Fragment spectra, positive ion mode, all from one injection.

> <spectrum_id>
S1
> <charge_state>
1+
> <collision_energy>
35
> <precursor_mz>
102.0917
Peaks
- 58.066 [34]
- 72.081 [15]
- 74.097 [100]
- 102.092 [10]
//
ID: Composition C5H12NO+; not identified further. Confidence 0.94. Observed at 735 s.
Peak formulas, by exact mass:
58.066 C3H8N+ (loss of C2H4O)
72.081 C4H10N+ (loss of CH2O)
74.097 C4H12N+ (loss of CO)
102.092 precursor

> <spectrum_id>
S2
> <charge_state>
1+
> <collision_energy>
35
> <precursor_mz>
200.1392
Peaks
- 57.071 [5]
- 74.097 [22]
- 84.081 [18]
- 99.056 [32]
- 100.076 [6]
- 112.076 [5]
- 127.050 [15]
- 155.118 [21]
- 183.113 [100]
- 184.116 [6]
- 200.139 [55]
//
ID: Composition C9H18N3O2+; not identified further. Confidence 1.00. Observed at 742 s.
Peak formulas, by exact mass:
57.071 C4H9+
74.097 C4H12N+
84.081 C5H10N+
99.056 C4H7N2O+
100.076 C5H10NO+
112.076 C6H10NO+ (loss of C3H8N2O)
127.050 C5H7N2O2+ (loss of C4H11N)
155.118 C8H15N2O+ (loss of CH3NO)
183.113 C9H15N2O2+ (loss of NH3)
200.139 precursor
Ranked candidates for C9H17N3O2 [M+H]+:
3-(4-aminobutyl)-6-methylpiperazine-2,5-dione, CC1NC(=O)C(CCCCN)NC1=O 0.42
other 0.58

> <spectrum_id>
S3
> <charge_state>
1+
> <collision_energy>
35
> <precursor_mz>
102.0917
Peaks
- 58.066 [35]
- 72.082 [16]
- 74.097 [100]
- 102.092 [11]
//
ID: Composition C5H12NO+; not identified further. Confidence 0.94. Observed at 771 s.
Peak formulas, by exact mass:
58.066 C3H8N+ (loss of C2H4O)
72.082 C4H10N+ (loss of CH2O)
74.097 C4H12N+ (loss of CO)
102.092 precursor

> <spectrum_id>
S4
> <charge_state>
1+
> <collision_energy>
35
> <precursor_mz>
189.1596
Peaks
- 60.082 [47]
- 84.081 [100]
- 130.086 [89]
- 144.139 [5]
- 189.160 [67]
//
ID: [M+H]+ of Nepsilon,nepsilon,nepsilon-trimethyllysine (C9H20N2O2); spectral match. C[N+](C)(C)CCCCC(N)C(=O)[O-]. Observed at 809 s.
Peak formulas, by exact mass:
60.082 C3H10N+ protonated trimethylamine
84.081 C5H10N+
130.086 C6H12NO2+ (loss of C3H9N)
144.139 C8H18NO+ (loss of CH3NO)
189.160 precursor

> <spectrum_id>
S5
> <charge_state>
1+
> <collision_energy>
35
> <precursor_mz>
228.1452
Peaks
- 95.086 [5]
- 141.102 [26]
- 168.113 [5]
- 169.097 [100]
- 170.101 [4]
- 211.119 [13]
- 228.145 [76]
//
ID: Likely formula C9H17N5O2 ([M+H]+, ion C9H18N5O2+). Likely class: Carboxylic acids and derivatives. Confidence 0.99. Observed at 879 s.
Peak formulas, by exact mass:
141.102 C7H13N2O+ (loss of C2H5N3O)
168.113 C8H14N3O+ (loss of CH4N2O)
169.097 C8H13N2O2+ (loss of CH5N3)
211.119 C9H15N4O2+ (loss of NH3)
228.145 precursor
Ranked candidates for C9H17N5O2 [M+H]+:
CC1NC(=O)C(CCCNC(=N)N)NC1=O (in silico) 0.15
CCN1C(=O)NC(=O)C1CCCN=C(N)N 0.03
other 0.82

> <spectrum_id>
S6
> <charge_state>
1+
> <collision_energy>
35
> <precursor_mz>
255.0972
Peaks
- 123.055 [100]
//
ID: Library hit: Nicotinamide riboside; C11H15N2O5; [M]+; C(N)(=O)c1ccc[n+](C2OC(CO)C(O)C2O)c1. Isomers are not excluded. (Organooxygen compounds). Observed at 890 s.
Peak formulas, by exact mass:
123.055 C6H7N2O+

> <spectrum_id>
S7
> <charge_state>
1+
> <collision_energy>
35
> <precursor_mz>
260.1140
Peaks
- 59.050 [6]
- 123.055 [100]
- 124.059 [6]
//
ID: Likely formula C12H13N5O2 ([M+H]+, ion C12H14N5O2+). Likely class: Pyridines and derivatives. Confidence 0.81. Observed at 894 s.
Peak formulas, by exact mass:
59.050 C3H7O+
123.055 C6H7N2O+

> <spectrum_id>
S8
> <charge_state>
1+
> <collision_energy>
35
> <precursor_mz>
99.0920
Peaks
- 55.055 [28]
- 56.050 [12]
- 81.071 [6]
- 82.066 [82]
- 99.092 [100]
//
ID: Composition C5H11N2+; not identified further. Likely class: Organonitrogen compounds. Confidence 1.00. Observed at 904 s.
Peak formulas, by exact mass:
55.055 C4H7+ (loss of CH4N2)
56.050 C3H6N+ (loss of C2H5N)
82.066 C5H8N+ (loss of NH3)
99.092 precursor
Ranked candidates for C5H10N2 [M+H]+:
5-aminopentanenitrile, N#CCCCCN 0.44
other 0.56

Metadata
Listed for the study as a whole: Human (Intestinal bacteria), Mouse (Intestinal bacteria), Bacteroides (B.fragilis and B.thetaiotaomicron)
Mass spectrometer: Thermo Q-Exactive HF
Study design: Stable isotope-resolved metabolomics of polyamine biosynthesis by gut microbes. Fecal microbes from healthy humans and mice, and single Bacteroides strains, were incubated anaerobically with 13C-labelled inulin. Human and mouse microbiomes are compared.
Material: microbial cells
Method: HILIC-HRMS
Time: 24 h
Treatment: 13C-labelled inulin tracer
Data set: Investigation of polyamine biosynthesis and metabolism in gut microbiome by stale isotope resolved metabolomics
